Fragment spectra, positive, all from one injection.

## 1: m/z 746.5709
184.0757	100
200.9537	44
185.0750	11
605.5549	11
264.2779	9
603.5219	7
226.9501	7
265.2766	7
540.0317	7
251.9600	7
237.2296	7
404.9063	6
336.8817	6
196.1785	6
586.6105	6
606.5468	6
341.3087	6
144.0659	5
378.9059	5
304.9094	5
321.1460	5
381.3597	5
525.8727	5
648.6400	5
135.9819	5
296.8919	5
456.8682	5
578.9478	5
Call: Ion formula C41H81NO8P+; adduct and structure open. Class: Glycerophospholipids. Confidence 0.95. tR 6.5 min.
Peaks: 606.5468 C38H72NO4+ | 321.1460 C14H26O6P+ | 184.0757 C12H10NO+ | 144.0659 C6H10NO3+

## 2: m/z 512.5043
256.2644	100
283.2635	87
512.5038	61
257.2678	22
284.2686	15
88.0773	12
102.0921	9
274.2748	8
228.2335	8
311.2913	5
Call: Ion formula C32H66NO3+; adduct and structure open. Confidence 0.99. tR 6.7 min.
Peaks: 512.5038 C32H66NO3+ precursor | 283.2635 C18H35O2+ | 274.2748 C16H36NO2+ | 256.2644 C16H34NO+ | 228.2335 C14H30NO+ | 102.0921 C5H12NO+

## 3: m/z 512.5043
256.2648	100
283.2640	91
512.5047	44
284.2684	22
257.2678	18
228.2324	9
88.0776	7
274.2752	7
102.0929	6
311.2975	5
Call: Ion formula C32H66NO3+; adduct and structure open. Confidence 0.99. tR 6.8 min.
Peaks: 512.5047 C32H66NO3+ precursor | 283.2640 C18H35O2+ | 274.2752 C16H36NO2+ | 256.2648 C16H34NO+ | 228.2324 C14H30NO+

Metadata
Mass spectrometer: maXis
Run type: blank
Method: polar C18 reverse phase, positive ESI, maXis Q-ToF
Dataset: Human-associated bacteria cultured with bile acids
